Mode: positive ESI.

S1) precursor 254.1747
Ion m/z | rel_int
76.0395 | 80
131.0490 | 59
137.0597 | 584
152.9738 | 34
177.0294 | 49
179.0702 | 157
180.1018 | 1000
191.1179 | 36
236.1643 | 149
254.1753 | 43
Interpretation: Likely formula C14H23NO3 ([M+H]+, ion C14H24NO3+). Estimated probability 0.93. tR 1.7 min.
Peaks:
  76.0395 C2H6NO2+
  131.0490 C9H7O+
  137.0597 C8H9O2+
  180.1018 C10H14NO2+ (loss of C4H10O)
  236.1643 C14H22NO2+ (loss of H2O)
  254.1753 C14H24NO3+ precursor

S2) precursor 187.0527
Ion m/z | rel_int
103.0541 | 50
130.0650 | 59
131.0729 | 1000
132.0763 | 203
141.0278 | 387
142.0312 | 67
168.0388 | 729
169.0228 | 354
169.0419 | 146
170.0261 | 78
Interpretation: No annotation. tR 1.9 min.

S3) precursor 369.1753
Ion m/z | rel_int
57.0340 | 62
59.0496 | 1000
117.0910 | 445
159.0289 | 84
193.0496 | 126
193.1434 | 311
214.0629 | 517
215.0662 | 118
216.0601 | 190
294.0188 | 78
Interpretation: Likely formula C15H28O10 ([M+H]+, ion C15H29O10+). Estimated probability 0.94. tR 1.8 min.
Peaks:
  57.0340 C3H5O+
  59.0496 C3H7O+
  117.0910 C6H13O2+
  159.0289 C6H7O5+
  193.0496 C10H9O4+
  193.1434 C9H21O4+

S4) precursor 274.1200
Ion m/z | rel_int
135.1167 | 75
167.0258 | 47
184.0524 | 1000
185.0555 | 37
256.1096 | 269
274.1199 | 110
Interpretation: Likely formula C13H20ClNO3 ([M+H]+, ion C13H21ClNO3+). Estimated probability 0.94. tR 1.8 min.
Peaks:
  135.1167 C10H15+
  184.0524 C9H11ClNO+ (loss of C4H10O2)
  256.1096 C13H19ClNO2+ (loss of H2O)
  274.1199 C13H21ClNO3+ precursor

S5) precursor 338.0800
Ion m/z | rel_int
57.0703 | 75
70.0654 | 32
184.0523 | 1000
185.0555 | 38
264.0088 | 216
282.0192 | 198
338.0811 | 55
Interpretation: Likely formula C13H20ClNO5S ([M+H]+, ion C13H21ClNO5S+). Estimated probability 0.97. tR 1.7 min.
Peaks:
  57.0703 C4H9+
  184.0523 C9H11ClNO+
  264.0088 C9H11ClNO4S+ (loss of C4H10O)
  282.0192 C9H13ClNO5S+ (loss of C4H8)
  338.0811 C13H21ClNO5S+ precursor

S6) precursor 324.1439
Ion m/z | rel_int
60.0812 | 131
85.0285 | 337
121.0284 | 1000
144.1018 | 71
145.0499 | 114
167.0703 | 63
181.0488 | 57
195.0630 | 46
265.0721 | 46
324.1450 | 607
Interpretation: The ion is C16H22NO6+. Estimated probability 0.99. tR 1.2 min.
Peaks:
  60.0812 C3H10N+
  85.0285 C4H5O2+
  121.0284 C7H5O2+
  144.1018 C7H14NO2+
  145.0499 C6H9O4+
  167.0703 C9H11O3+
  181.0488 C9H9O4+
  324.1450 C16H22NO6+ precursor

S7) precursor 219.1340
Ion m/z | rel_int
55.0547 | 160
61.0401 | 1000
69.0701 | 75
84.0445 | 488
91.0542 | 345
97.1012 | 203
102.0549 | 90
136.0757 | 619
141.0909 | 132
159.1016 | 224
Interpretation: Likely formula C9H18N2O4 ([M+H]+, ion C9H19N2O4+). Estimated probability 0.96. tR 1.6 min.
Peaks:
  55.0547 C4H7+
  69.0701 C5H9+
  84.0445 C4H6NO+
  91.0542 C7H7+
  97.1012 C7H13+
  102.0549 C4H8NO2+
  136.0757 C8H10NO+ (loss of CH9NO3)
  141.0909 C8H13O2+ (loss of CH6N2O2)
  159.1016 C8H15O3+ (loss of CH4N2O)

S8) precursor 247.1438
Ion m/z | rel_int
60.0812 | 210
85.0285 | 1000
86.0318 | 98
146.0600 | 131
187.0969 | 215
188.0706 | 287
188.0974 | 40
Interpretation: The ion is C14H19N2O2+. Estimated probability 1.00. tR 1.2 min.
Peaks:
  60.0812 C3H10N+
  85.0285 C4H5O2+
  146.0600 C9H8NO+
  188.0706 C11H10NO2+ (loss of C3H9N)

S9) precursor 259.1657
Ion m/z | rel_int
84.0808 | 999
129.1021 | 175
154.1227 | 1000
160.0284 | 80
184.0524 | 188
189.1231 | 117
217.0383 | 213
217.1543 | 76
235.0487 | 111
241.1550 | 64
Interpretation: Likely formula C12H22N2O4 ([M+H]+, ion C12H23N2O4+). Likely class: Carboxylic acids and derivatives. Estimated probability 0.94. tR 1.5 min.
Peaks:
  84.0808 C5H10N+
  129.1021 C6H13N2O+
  154.1227 C9H16NO+
  189.1231 C8H17N2O3+ (loss of C4H6O)
  217.1543 C10H21N2O3+ (loss of C2H2O)
  241.1550 C12H21N2O3+ (loss of H2O)
Possible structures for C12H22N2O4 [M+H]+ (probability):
  CCCC(=O)NCCCCC(NC(C)=O)C(=O)O (in silico) (20%)
  CCCC(=O)NC(CCCCNC(C)=O)C(=O)O (in silico) (4%)
  not listed (76%)

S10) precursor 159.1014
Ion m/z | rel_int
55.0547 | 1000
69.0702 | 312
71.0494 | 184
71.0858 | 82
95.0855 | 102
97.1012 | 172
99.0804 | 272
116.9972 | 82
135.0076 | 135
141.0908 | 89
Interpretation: The ion is C8H15O3+. Estimated probability 0.99. tR 1.6 min.
Peaks:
  55.0547 C4H7+
  69.0702 C5H9+ (loss of C3H6O3)
  71.0494 C4H7O+ (loss of C4H8O2)
  71.0858 C5H11+ (loss of C3H4O3)
  95.0855 C7H11+ (loss of CH2O2 + H2O)
  97.1012 C7H13+ (loss of CH2O3)
  99.0804 C6H11O+ (loss of C2H4O2)
  141.0908 C8H13O2+ (loss of H2O)

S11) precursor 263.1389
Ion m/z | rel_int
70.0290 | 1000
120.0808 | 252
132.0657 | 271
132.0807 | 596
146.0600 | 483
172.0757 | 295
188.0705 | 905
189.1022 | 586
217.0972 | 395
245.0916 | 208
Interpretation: The ion is C14H19N2O3+. Estimated probability 1.00. tR 1.3 min.
Peaks:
  70.0290 C3H4NO+
  120.0808 C8H10N+
  132.0657 C5H10NO3+
  132.0807 C9H10N+
  146.0600 C9H8NO+
  172.0757 C11H10NO+ (loss of C3H9NO2)
  188.0705 C11H10NO2+ (loss of C3H9NO)
  189.1022 C11H13N2O+ (loss of C3H6O2)
  217.0972 C12H13N2O2+ (loss of C2H6O)

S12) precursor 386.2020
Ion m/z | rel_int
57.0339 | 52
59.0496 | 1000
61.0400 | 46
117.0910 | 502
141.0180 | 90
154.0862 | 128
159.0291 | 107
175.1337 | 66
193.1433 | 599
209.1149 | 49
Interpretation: Likely formula C15H28O10 ([M+NH4]+, ion C15H32NO10+). Estimated probability 0.96. tR 1.7 min.
Peaks:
  57.0339 C3H5O+
  59.0496 C3H7O+
  117.0910 C6H13O2+
  141.0180 C6H5O4+
  154.0862 C8H12NO2+
  159.0291 C6H7O5+
  175.1337 C9H19O3+
  193.1433 C9H21O4+

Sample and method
Sample origin: Homo sapiens
Instrument: Q Exactive
Study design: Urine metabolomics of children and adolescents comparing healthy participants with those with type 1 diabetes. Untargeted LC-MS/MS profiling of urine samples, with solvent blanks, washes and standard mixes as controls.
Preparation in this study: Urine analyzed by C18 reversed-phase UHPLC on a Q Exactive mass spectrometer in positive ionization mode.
Sample: clinical group: healthy; material: urine; method: C18 RP-UHPLC positive mode, Q Exactive
Title: SEED Grants - - Urine
